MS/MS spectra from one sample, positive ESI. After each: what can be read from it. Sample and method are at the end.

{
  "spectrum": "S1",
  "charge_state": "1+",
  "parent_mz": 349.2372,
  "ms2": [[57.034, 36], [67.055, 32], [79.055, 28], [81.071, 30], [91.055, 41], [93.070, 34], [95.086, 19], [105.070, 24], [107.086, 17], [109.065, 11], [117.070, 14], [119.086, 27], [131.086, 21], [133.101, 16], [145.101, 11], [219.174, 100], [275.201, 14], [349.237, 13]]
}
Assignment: Composition C21H33O4+; not identified further. Collision energy 27.5.
Fragment ions: m/z 57.034 C3H5O+; m/z 67.055 C5H7+; m/z 79.055 C6H7+; m/z 81.071 C6H9+; m/z 91.055 C7H7+; m/z 93.070 C7H9+; m/z 95.086 C7H11+; m/z 105.070 C8H9+; m/z 107.086 C8H11+; m/z 109.065 C7H9O+; m/z 117.070 C9H9+; m/z 119.086 C9H11+; m/z 131.086 C10H11+; m/z 133.101 C10H13+; m/z 145.101 C11H13+; m/z 219.174 C15H23O+; m/z 275.201 C18H27O2+ (C3H6O2 lost); m/z 349.237 precursor

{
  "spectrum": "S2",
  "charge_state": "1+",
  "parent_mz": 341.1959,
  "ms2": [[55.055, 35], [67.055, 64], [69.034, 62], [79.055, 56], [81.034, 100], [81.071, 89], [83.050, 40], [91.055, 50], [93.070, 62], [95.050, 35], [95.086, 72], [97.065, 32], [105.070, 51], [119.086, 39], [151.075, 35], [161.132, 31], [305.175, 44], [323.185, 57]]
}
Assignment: Composition C18H29O6+; not identified further. Collision energy 27.5.
Fragment ions: m/z 55.055 C4H7+; m/z 67.055 C5H7+; m/z 69.034 C4H5O+; m/z 79.055 C6H7+; m/z 81.034 C5H5O+; m/z 81.071 C6H9+; m/z 83.050 C5H7O+; m/z 91.055 C7H7+; m/z 93.070 C7H9+; m/z 95.050 C6H7O+; m/z 95.086 C7H11+; m/z 97.065 C6H9O+; m/z 105.070 C8H9+; m/z 119.086 C9H11+; m/z 151.075 C9H11O2+; m/z 161.132 C12H17+; m/z 305.175 C18H25O4+ (2 H2O lost); m/z 323.185 C18H27O5+ (H2O lost)

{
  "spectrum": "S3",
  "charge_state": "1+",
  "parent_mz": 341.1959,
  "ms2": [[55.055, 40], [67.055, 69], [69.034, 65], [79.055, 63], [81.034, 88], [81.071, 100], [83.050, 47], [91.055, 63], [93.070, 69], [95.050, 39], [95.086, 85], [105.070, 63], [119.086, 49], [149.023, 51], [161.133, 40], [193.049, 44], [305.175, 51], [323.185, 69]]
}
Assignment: Composition C18H29O6+; not identified further. Collision energy 27.5.
Fragment ions: m/z 55.055 C4H7+; m/z 67.055 C5H7+; m/z 69.034 C4H5O+; m/z 79.055 C6H7+; m/z 81.034 C5H5O+; m/z 81.071 C6H9+; m/z 83.050 C5H7O+; m/z 91.055 C7H7+; m/z 93.070 C7H9+; m/z 95.050 C6H7O+; m/z 95.086 C7H11+; m/z 105.070 C8H9+; m/z 119.086 C9H11+; m/z 149.023 C8H5O3+; m/z 161.133 C12H17+; m/z 305.175 C18H25O4+ (2 H2O lost)

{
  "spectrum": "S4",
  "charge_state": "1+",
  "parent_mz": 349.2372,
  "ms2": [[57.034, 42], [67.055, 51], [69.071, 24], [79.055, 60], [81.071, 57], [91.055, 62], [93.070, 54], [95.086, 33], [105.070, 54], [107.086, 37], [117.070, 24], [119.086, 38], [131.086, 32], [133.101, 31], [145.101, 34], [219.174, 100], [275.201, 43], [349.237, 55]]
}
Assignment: Composition C21H33O4+; not identified further. Collision energy 27.5.
Fragment ions: m/z 57.034 C3H5O+; m/z 67.055 C5H7+; m/z 69.071 C5H9+; m/z 79.055 C6H7+; m/z 81.071 C6H9+; m/z 91.055 C7H7+; m/z 93.070 C7H9+; m/z 95.086 C7H11+; m/z 105.070 C8H9+; m/z 107.086 C8H11+; m/z 117.070 C9H9+; m/z 119.086 C9H11+; m/z 131.086 C10H11+; m/z 133.101 C10H13+; m/z 145.101 C11H13+; m/z 219.174 C15H23O+; m/z 275.201 C18H27O2+ (C3H6O2 lost); m/z 349.237 precursor

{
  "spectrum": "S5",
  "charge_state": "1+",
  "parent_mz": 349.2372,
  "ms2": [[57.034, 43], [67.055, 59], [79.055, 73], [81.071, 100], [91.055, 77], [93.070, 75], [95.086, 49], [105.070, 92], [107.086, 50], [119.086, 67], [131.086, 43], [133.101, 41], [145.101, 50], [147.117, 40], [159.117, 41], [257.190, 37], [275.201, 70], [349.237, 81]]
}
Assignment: Composition C21H33O4+; not identified further. Collision energy 27.5.
Fragment ions: m/z 57.034 C3H5O+; m/z 67.055 C5H7+; m/z 79.055 C6H7+; m/z 81.071 C6H9+; m/z 91.055 C7H7+; m/z 93.070 C7H9+; m/z 95.086 C7H11+; m/z 105.070 C8H9+; m/z 107.086 C8H11+; m/z 119.086 C9H11+; m/z 131.086 C10H11+; m/z 133.101 C10H13+; m/z 145.101 C11H13+; m/z 147.117 C11H15+; m/z 159.117 C12H15+; m/z 257.190 C18H25O+ (C3H8O3 lost); m/z 275.201 C18H27O2+ (C3H6O2 lost); m/z 349.237 precursor
Possible structures for C21H34O5 [M+H-H2O]+ (probability): 38% CCC=CCC1C(=O)C=CC1CCCCCCCC(=O)OCC(O)CO; 62% other

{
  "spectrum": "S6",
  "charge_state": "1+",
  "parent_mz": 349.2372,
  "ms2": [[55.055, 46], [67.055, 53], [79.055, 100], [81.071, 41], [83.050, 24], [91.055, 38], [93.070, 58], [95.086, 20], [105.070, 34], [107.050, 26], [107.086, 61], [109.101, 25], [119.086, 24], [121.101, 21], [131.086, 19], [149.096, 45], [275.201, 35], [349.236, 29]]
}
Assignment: Composition C21H33O4+; not identified further. Collision energy 27.5.
Fragment ions: m/z 55.055 C4H7+; m/z 67.055 C5H7+; m/z 79.055 C6H7+; m/z 81.071 C6H9+; m/z 83.050 C5H7O+; m/z 91.055 C7H7+; m/z 93.070 C7H9+; m/z 95.086 C7H11+; m/z 105.070 C8H9+; m/z 107.050 C7H7O+; m/z 107.086 C8H11+; m/z 109.101 C8H13+; m/z 119.086 C9H11+; m/z 121.101 C9H13+; m/z 131.086 C10H11+; m/z 149.096 C10H13O+; m/z 275.201 C18H27O2+ (C3H6O2 lost); m/z 349.236 precursor
Possible structures for C21H34O5 [M+H-H2O]+ (probability): 38% CCC=CCC1C(=O)C=CC1CCCCCCCC(=O)OCC(O)CO; 62% other

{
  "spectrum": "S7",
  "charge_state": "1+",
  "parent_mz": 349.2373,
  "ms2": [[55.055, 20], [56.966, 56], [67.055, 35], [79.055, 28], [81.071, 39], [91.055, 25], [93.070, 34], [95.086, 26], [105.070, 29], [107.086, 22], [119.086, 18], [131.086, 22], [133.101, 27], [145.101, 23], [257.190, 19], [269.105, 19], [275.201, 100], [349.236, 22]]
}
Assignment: Composition C21H33O4+; not identified further. Collision energy 27.5.
Fragment ions: m/z 55.055 C4H7+; m/z 67.055 C5H7+; m/z 79.055 C6H7+; m/z 81.071 C6H9+; m/z 91.055 C7H7+; m/z 93.070 C7H9+; m/z 95.086 C7H11+; m/z 105.070 C8H9+; m/z 107.086 C8H11+; m/z 119.086 C9H11+; m/z 131.086 C10H11+; m/z 133.101 C10H13+; m/z 145.101 C11H13+; m/z 257.190 C18H25O+ (C3H8O3 lost); m/z 275.201 C18H27O2+ (C3H6O2 lost); m/z 349.236 precursor
Possible structures for C21H34O5 [M+H-H2O]+ (probability): 38% CCC=CCC1C(=O)C=CC1CCCCCCCC(=O)OCC(O)CO; 62% other

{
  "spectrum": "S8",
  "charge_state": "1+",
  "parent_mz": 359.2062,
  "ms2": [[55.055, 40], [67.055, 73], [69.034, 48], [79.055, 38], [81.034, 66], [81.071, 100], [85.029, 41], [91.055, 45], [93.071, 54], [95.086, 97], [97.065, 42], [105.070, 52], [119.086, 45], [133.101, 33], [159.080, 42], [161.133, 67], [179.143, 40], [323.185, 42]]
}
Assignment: Composition C18H31O7+; not identified further. Collision energy 27.5.
Fragment ions: m/z 55.055 C4H7+; m/z 67.055 C5H7+; m/z 69.034 C4H5O+; m/z 79.055 C6H7+; m/z 81.034 C5H5O+; m/z 81.071 C6H9+; m/z 85.029 C4H5O2+; m/z 91.055 C7H7+; m/z 93.071 C7H9+; m/z 95.086 C7H11+; m/z 97.065 C6H9O+; m/z 105.070 C8H9+; m/z 119.086 C9H11+; m/z 133.101 C10H13+; m/z 159.080 C11H11O+; m/z 161.133 C12H17+; m/z 179.143 C12H19O+; m/z 323.185 C18H27O5+ (2 H2O lost)

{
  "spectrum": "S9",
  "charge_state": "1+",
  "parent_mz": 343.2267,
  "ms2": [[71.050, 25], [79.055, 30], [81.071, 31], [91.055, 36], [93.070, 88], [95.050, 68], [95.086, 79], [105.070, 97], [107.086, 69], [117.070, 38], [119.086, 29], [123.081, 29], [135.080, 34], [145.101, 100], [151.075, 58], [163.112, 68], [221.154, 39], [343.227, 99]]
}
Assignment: Composition C22H31O3+; not identified further. Collision energy 27.5.
Fragment ions: m/z 71.050 C4H7O+; m/z 79.055 C6H7+; m/z 81.071 C6H9+; m/z 91.055 C7H7+; m/z 93.070 C7H9+; m/z 95.050 C6H7O+; m/z 95.086 C7H11+; m/z 105.070 C8H9+; m/z 107.086 C8H11+; m/z 117.070 C9H9+; m/z 119.086 C9H11+; m/z 123.081 C8H11O+; m/z 135.080 C9H11O+; m/z 145.101 C11H13+; m/z 151.075 C9H11O2+; m/z 163.112 C11H15O+; m/z 221.154 C14H21O2+; m/z 343.227 precursor

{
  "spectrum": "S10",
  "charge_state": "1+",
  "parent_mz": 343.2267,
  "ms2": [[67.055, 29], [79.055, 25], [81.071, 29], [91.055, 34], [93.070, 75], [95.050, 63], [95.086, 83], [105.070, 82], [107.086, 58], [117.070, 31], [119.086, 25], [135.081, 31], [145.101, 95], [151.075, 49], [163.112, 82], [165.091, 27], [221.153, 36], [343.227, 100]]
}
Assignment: Composition C22H31O3+; not identified further. Collision energy 27.5.
Fragment ions: m/z 67.055 C5H7+; m/z 79.055 C6H7+; m/z 81.071 C6H9+; m/z 91.055 C7H7+; m/z 93.070 C7H9+; m/z 95.050 C6H7O+; m/z 95.086 C7H11+; m/z 105.070 C8H9+; m/z 107.086 C8H11+; m/z 117.070 C9H9+; m/z 119.086 C9H11+; m/z 135.081 C9H11O+; m/z 145.101 C11H13+; m/z 151.075 C9H11O2+; m/z 163.112 C11H15O+; m/z 165.091 C10H13O2+; m/z 221.153 C14H21O2+; m/z 343.227 precursor

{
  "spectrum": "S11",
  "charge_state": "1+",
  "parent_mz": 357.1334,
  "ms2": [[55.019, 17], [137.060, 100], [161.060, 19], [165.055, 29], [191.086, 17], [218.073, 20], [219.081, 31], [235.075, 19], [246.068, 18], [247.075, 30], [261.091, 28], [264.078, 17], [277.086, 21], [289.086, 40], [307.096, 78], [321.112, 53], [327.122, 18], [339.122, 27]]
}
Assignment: C20H21O6+; most likely C20H20O6 as [M+H]+. No structure assigned. Collision energy 27.5.
Fragment ions: m/z 55.019 C3H3O+; m/z 137.060 C8H9O2+; m/z 161.060 C10H9O2+; m/z 165.055 C9H9O3+; m/z 191.086 C15H11+; m/z 218.073 C16H10O+•; m/z 219.081 C16H11O+; m/z 235.075 C16H11O2+; m/z 246.068 C17H10O2+•; m/z 247.075 C17H11O2+; m/z 261.091 C18H13O2+ (C2H8O4 lost); m/z 264.078 C17H12O3+•; m/z 277.086 C18H13O3+ (C2H8O3 lost); m/z 289.086 C19H13O3+ (CH8O3 lost); m/z 307.096 C19H15O4+ (CH6O2 lost); m/z 321.112 C20H17O4+ (2 H2O lost)
Possible structures for C20H20O6 [M+H]+ (probability): 43% Balanophonin, COc1cc(C2Oc3c(OC)cc(C=CC=O)cc3C2CO)ccc1O; 4% COc1cc2c(cc1O)-c1c(OC)cc(C=CC=O)cc1C(CO)C2O; 53% other

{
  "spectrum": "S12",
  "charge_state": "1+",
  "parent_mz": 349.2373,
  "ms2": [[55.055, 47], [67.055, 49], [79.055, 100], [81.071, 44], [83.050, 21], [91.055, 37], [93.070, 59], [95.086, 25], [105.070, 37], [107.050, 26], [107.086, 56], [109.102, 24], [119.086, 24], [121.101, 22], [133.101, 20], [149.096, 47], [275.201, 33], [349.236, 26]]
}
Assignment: Composition C21H33O4+; not identified further. Collision energy 27.5.
Fragment ions: m/z 55.055 C4H7+; m/z 67.055 C5H7+; m/z 79.055 C6H7+; m/z 81.071 C6H9+; m/z 83.050 C5H7O+; m/z 91.055 C7H7+; m/z 93.070 C7H9+; m/z 95.086 C7H11+; m/z 105.070 C8H9+; m/z 107.050 C7H7O+; m/z 107.086 C8H11+; m/z 109.102 C8H13+; m/z 119.086 C9H11+; m/z 121.101 C9H13+; m/z 133.101 C10H13+; m/z 149.096 C10H13O+; m/z 275.201 C18H27O2+ (C3H6O2 lost); m/z 349.236 precursor
Possible structures for C21H34O5 [M+H-H2O]+ (probability): 38% CCC=CCC1C(=O)C=CC1CCCCCCCC(=O)OCC(O)CO; 62% other

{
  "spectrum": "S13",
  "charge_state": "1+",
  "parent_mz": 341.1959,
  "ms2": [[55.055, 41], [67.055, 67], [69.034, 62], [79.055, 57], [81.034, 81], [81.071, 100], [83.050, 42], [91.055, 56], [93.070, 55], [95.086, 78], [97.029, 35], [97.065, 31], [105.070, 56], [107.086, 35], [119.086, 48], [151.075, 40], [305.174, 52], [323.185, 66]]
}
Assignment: Composition C18H29O6+; not identified further. Collision energy 27.5.
Fragment ions: m/z 55.055 C4H7+; m/z 67.055 C5H7+; m/z 69.034 C4H5O+; m/z 79.055 C6H7+; m/z 81.034 C5H5O+; m/z 81.071 C6H9+; m/z 83.050 C5H7O+; m/z 91.055 C7H7+; m/z 93.070 C7H9+; m/z 95.086 C7H11+; m/z 97.029 C5H5O2+; m/z 97.065 C6H9O+; m/z 105.070 C8H9+; m/z 107.086 C8H11+; m/z 119.086 C9H11+; m/z 151.075 C9H11O2+

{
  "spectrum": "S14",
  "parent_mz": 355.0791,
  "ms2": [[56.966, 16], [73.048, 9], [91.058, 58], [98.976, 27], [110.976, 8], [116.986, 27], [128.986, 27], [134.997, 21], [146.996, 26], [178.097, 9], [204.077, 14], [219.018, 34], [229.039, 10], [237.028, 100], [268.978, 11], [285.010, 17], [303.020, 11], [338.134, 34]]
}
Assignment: Unassigned. Collision energy 27.5.

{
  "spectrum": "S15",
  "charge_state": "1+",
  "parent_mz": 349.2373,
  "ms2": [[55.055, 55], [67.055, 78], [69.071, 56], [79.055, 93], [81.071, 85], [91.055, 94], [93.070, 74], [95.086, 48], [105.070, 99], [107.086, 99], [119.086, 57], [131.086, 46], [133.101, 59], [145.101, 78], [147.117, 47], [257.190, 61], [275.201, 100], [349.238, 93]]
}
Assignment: Composition C21H33O4+; not identified further. Collision energy 27.5.
Fragment ions: m/z 55.055 C4H7+; m/z 67.055 C5H7+; m/z 69.071 C5H9+; m/z 79.055 C6H7+; m/z 81.071 C6H9+; m/z 91.055 C7H7+; m/z 93.070 C7H9+; m/z 95.086 C7H11+; m/z 105.070 C8H9+; m/z 107.086 C8H11+; m/z 119.086 C9H11+; m/z 131.086 C10H11+; m/z 133.101 C10H13+; m/z 145.101 C11H13+; m/z 147.117 C11H15+; m/z 257.190 C18H25O+ (C3H8O3 lost); m/z 275.201 C18H27O2+ (C3H6O2 lost); m/z 349.238 precursor

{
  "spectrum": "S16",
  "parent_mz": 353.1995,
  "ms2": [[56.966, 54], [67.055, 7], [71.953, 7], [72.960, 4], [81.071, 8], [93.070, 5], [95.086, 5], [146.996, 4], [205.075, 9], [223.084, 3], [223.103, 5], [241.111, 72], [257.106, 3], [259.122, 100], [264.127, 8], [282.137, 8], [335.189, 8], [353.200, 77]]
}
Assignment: No confident match or formula. Collision energy 27.5.

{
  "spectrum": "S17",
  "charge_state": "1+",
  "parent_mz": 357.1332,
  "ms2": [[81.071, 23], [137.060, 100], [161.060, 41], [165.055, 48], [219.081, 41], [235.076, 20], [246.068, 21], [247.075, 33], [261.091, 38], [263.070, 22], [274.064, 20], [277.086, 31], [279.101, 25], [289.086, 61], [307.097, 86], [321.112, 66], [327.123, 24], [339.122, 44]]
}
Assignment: Composition C20H21O6+; not identified further. Collision energy 27.5.
Fragment ions: m/z 81.071 C6H9+; m/z 137.060 C8H9O2+; m/z 161.060 C10H9O2+; m/z 165.055 C9H9O3+; m/z 219.081 C16H11O+; m/z 235.076 C16H11O2+; m/z 246.068 C17H10O2+•; m/z 247.075 C17H11O2+; m/z 261.091 C18H13O2+ (C2H8O4 lost); m/z 263.070 C17H11O3+ (C3H10O3 lost); m/z 274.064 C18H10O3+•; m/z 277.086 C18H13O3+ (C2H8O3 lost); m/z 289.086 C19H13O3+ (CH8O3 lost); m/z 307.097 C19H15O4+ (CH6O2 lost); m/z 321.112 C20H17O4+ (2 H2O lost); m/z 327.123 C19H19O5+ (CH2O lost)

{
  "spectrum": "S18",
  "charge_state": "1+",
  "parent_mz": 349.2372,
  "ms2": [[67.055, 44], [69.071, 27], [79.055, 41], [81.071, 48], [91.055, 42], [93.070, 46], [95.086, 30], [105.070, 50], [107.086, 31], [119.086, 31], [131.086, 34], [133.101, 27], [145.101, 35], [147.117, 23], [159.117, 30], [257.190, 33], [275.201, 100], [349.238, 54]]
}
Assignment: Composition C21H33O4+; not identified further. Collision energy 27.5.
Fragment ions: m/z 67.055 C5H7+; m/z 69.071 C5H9+; m/z 79.055 C6H7+; m/z 81.071 C6H9+; m/z 91.055 C7H7+; m/z 93.070 C7H9+; m/z 95.086 C7H11+; m/z 105.070 C8H9+; m/z 107.086 C8H11+; m/z 119.086 C9H11+; m/z 131.086 C10H11+; m/z 133.101 C10H13+; m/z 145.101 C11H13+; m/z 147.117 C11H15+; m/z 159.117 C12H15+; m/z 257.190 C18H25O+ (C3H8O3 lost); m/z 275.201 C18H27O2+ (C3H6O2 lost); m/z 349.238 precursor
Possible structures for C21H34O5 [M+H-H2O]+ (probability): 38% CCC=CCC1C(=O)C=CC1CCCCCCCC(=O)OCC(O)CO; 62% other

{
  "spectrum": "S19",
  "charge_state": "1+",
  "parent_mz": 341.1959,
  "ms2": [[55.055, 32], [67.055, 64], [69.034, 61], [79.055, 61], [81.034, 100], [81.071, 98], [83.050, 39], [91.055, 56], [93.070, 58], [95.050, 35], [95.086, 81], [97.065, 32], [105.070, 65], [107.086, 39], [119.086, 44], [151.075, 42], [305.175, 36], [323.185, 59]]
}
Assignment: Composition C18H29O6+; not identified further. Collision energy 27.5.
Fragment ions: m/z 55.055 C4H7+; m/z 67.055 C5H7+; m/z 69.034 C4H5O+; m/z 79.055 C6H7+; m/z 81.034 C5H5O+; m/z 81.071 C6H9+; m/z 83.050 C5H7O+; m/z 91.055 C7H7+; m/z 93.070 C7H9+; m/z 95.050 C6H7O+; m/z 95.086 C7H11+; m/z 97.065 C6H9O+; m/z 105.070 C8H9+; m/z 107.086 C8H11+; m/z 119.086 C9H11+; m/z 151.075 C9H11O2+; m/z 305.175 C18H25O4+ (2 H2O lost); m/z 323.185 C18H27O5+ (H2O lost)

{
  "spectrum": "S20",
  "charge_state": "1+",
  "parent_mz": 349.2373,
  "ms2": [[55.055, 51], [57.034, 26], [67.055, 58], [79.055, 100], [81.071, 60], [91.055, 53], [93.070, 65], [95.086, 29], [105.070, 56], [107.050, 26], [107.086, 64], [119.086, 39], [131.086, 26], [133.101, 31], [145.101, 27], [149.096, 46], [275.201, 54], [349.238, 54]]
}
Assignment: Composition C21H33O4+; not identified further. Collision energy 27.5.
Fragment ions: m/z 55.055 C4H7+; m/z 57.034 C3H5O+; m/z 67.055 C5H7+; m/z 79.055 C6H7+; m/z 81.071 C6H9+; m/z 91.055 C7H7+; m/z 93.070 C7H9+; m/z 95.086 C7H11+; m/z 105.070 C8H9+; m/z 107.050 C7H7O+; m/z 107.086 C8H11+; m/z 119.086 C9H11+; m/z 131.086 C10H11+; m/z 133.101 C10H13+; m/z 145.101 C11H13+; m/z 149.096 C10H13O+; m/z 275.201 C18H27O2+ (C3H6O2 lost); m/z 349.238 precursor
Possible structures for C21H34O5 [M+H-H2O]+ (probability): 38% CCC=CCC1C(=O)C=CC1CCCCCCCC(=O)OCC(O)CO; 62% other

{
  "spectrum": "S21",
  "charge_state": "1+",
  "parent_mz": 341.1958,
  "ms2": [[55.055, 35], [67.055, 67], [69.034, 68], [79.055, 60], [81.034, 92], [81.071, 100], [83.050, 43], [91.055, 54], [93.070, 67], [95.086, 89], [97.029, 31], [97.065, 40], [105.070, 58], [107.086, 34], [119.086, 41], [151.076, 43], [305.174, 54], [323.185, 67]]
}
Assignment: Composition C18H29O6+; not identified further. Collision energy 27.5.
Fragment ions: m/z 55.055 C4H7+; m/z 67.055 C5H7+; m/z 69.034 C4H5O+; m/z 79.055 C6H7+; m/z 81.034 C5H5O+; m/z 81.071 C6H9+; m/z 83.050 C5H7O+; m/z 91.055 C7H7+; m/z 93.070 C7H9+; m/z 95.086 C7H11+; m/z 97.029 C5H5O2+; m/z 97.065 C6H9O+; m/z 105.070 C8H9+; m/z 107.086 C8H11+; m/z 119.086 C9H11+; m/z 151.076 C9H11O2+; m/z 323.185 C18H27O5+ (H2O lost)

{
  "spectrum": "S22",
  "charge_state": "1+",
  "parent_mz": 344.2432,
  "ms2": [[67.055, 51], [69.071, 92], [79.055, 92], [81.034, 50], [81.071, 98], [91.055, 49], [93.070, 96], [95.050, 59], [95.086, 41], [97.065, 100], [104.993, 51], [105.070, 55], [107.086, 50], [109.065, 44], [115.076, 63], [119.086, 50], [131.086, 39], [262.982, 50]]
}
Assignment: C18H34NO5+; most likely C18H30O5 as [M+NH4]+. No structure assigned. Collision energy 27.5.
Fragment ions: m/z 67.055 C5H7+; m/z 69.071 C5H9+; m/z 79.055 C6H7+; m/z 81.034 C5H5O+; m/z 81.071 C6H9+; m/z 91.055 C7H7+; m/z 93.070 C7H9+; m/z 95.050 C6H7O+; m/z 95.086 C7H11+; m/z 97.065 C6H9O+; m/z 105.070 C8H9+; m/z 107.086 C8H11+; m/z 109.065 C7H9O+; m/z 115.076 C6H11O2+; m/z 119.086 C9H11+; m/z 131.086 C10H11+

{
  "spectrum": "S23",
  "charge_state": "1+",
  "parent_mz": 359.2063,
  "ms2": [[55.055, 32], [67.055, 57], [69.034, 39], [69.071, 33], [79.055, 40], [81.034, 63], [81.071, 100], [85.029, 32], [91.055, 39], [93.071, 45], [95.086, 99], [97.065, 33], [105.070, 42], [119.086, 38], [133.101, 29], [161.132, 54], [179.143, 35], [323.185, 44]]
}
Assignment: Composition C18H31O7+; not identified further. Collision energy 27.5.
Fragment ions: m/z 55.055 C4H7+; m/z 67.055 C5H7+; m/z 69.034 C4H5O+; m/z 69.071 C5H9+; m/z 79.055 C6H7+; m/z 81.034 C5H5O+; m/z 81.071 C6H9+; m/z 85.029 C4H5O2+; m/z 91.055 C7H7+; m/z 93.071 C7H9+; m/z 95.086 C7H11+; m/z 97.065 C6H9O+; m/z 105.070 C8H9+; m/z 119.086 C9H11+; m/z 133.101 C10H13+; m/z 161.132 C12H17+; m/z 179.143 C12H19O+

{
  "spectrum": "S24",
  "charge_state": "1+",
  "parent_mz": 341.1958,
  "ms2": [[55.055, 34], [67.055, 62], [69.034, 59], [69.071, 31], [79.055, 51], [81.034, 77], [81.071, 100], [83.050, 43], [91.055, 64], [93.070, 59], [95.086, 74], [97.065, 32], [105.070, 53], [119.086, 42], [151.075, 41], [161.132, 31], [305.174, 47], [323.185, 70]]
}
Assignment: Composition C18H29O6+; not identified further. Collision energy 27.5.
Fragment ions: m/z 55.055 C4H7+; m/z 67.055 C5H7+; m/z 69.034 C4H5O+; m/z 69.071 C5H9+; m/z 79.055 C6H7+; m/z 81.034 C5H5O+; m/z 81.071 C6H9+; m/z 83.050 C5H7O+; m/z 91.055 C7H7+; m/z 93.070 C7H9+; m/z 95.086 C7H11+; m/z 97.065 C6H9O+; m/z 105.070 C8H9+; m/z 119.086 C9H11+; m/z 151.075 C9H11O2+; m/z 161.132 C12H17+

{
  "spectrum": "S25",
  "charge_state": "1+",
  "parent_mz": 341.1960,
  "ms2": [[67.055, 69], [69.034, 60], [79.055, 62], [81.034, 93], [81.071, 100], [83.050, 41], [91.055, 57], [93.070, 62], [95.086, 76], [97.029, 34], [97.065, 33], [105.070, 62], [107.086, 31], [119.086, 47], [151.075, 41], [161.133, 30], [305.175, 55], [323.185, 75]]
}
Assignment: Composition C18H29O6+; not identified further. Collision energy 27.5.
Fragment ions: m/z 67.055 C5H7+; m/z 69.034 C4H5O+; m/z 79.055 C6H7+; m/z 81.034 C5H5O+; m/z 81.071 C6H9+; m/z 83.050 C5H7O+; m/z 91.055 C7H7+; m/z 93.070 C7H9+; m/z 95.086 C7H11+; m/z 97.029 C5H5O2+; m/z 97.065 C6H9O+; m/z 105.070 C8H9+; m/z 107.086 C8H11+; m/z 119.086 C9H11+; m/z 151.075 C9H11O2+; m/z 161.133 C12H17+; m/z 305.175 C18H25O4+ (2 H2O lost); m/z 323.185 C18H27O5+ (H2O lost)

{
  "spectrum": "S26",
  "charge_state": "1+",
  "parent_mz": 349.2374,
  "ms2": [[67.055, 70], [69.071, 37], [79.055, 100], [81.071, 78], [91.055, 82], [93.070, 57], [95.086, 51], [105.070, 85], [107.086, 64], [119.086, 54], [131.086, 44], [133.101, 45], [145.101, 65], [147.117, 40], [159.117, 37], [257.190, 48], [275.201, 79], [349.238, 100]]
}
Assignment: Composition C21H33O4+; not identified further. Collision energy 27.5.
Fragment ions: m/z 67.055 C5H7+; m/z 69.071 C5H9+; m/z 79.055 C6H7+; m/z 81.071 C6H9+; m/z 91.055 C7H7+; m/z 93.070 C7H9+; m/z 95.086 C7H11+; m/z 105.070 C8H9+; m/z 107.086 C8H11+; m/z 119.086 C9H11+; m/z 131.086 C10H11+; m/z 133.101 C10H13+; m/z 145.101 C11H13+; m/z 147.117 C11H15+; m/z 159.117 C12H15+; m/z 257.190 C18H25O+ (C3H8O3 lost); m/z 275.201 C18H27O2+ (C3H6O2 lost); m/z 349.238 precursor
Possible structures for C21H34O5 [M+H-H2O]+ (probability): 38% CCC=CCC1C(=O)C=CC1CCCCCCCC(=O)OCC(O)CO; 62% other

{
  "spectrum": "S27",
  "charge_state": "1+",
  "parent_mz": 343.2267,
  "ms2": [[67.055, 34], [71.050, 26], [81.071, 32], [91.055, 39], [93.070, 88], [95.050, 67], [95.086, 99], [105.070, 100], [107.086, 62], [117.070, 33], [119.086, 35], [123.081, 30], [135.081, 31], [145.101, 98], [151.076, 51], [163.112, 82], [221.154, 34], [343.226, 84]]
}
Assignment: Composition C22H31O3+; not identified further. Collision energy 27.5.
Fragment ions: m/z 67.055 C5H7+; m/z 71.050 C4H7O+; m/z 81.071 C6H9+; m/z 91.055 C7H7+; m/z 93.070 C7H9+; m/z 95.050 C6H7O+; m/z 95.086 C7H11+; m/z 105.070 C8H9+; m/z 107.086 C8H11+; m/z 117.070 C9H9+; m/z 119.086 C9H11+; m/z 123.081 C8H11O+; m/z 135.081 C9H11O+; m/z 145.101 C11H13+; m/z 151.076 C9H11O2+; m/z 163.112 C11H15O+; m/z 221.154 C14H21O2+; m/z 343.226 precursor

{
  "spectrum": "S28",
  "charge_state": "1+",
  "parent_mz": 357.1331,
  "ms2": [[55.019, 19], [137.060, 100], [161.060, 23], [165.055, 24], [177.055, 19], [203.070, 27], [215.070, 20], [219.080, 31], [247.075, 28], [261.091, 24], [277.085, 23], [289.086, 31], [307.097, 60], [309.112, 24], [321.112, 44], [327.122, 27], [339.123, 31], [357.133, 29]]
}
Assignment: C20H21O6+; most likely C20H20O6 as [M+H]+. No structure assigned. Collision energy 27.5.
Fragment ions: m/z 55.019 C3H3O+; m/z 137.060 C8H9O2+; m/z 161.060 C10H9O2+; m/z 165.055 C9H9O3+; m/z 177.055 C10H9O3+; m/z 203.070 C12H11O3+; m/z 215.070 C13H11O3+; m/z 219.080 C16H11O+; m/z 247.075 C17H11O2+; m/z 261.091 C18H13O2+ (C2H8O4 lost); m/z 289.086 C19H13O3+ (CH8O3 lost); m/z 307.097 C19H15O4+ (CH6O2 lost); m/z 309.112 C19H17O4+ (CH4O2 lost); m/z 321.112 C20H17O4+ (2 H2O lost); m/z 339.123 C20H19O5+ (H2O lost); m/z 357.133 precursor
Possible structures for C20H20O6 [M+H]+ (probability): 43% Balanophonin, COc1cc(C2Oc3c(OC)cc(C=CC=O)cc3C2CO)ccc1O; 4% COc1cc2c(cc1O)-c1c(OC)cc(C=CC=O)cc1C(CO)C2O; 53% other

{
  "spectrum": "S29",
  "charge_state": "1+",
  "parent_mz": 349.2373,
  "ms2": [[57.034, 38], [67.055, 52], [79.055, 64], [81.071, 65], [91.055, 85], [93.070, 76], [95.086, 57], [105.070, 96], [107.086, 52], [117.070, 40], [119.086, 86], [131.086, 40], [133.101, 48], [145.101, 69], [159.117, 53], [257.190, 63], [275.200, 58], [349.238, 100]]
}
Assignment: Composition C21H33O4+; not identified further. Collision energy 27.5.
Fragment ions: m/z 57.034 C3H5O+; m/z 67.055 C5H7+; m/z 79.055 C6H7+; m/z 81.071 C6H9+; m/z 91.055 C7H7+; m/z 93.070 C7H9+; m/z 95.086 C7H11+; m/z 105.070 C8H9+; m/z 107.086 C8H11+; m/z 117.070 C9H9+; m/z 119.086 C9H11+; m/z 131.086 C10H11+; m/z 133.101 C10H13+; m/z 145.101 C11H13+; m/z 159.117 C12H15+; m/z 257.190 C18H25O+ (C3H8O3 lost); m/z 275.200 C18H27O2+ (C3H6O2 lost); m/z 349.238 precursor

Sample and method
Study organism: Taraxacum mongolicum
Instrument: Q Exactive
Study: Reference metabolome of Taraxacum mongolicum, several tissues, redundant spectra removed
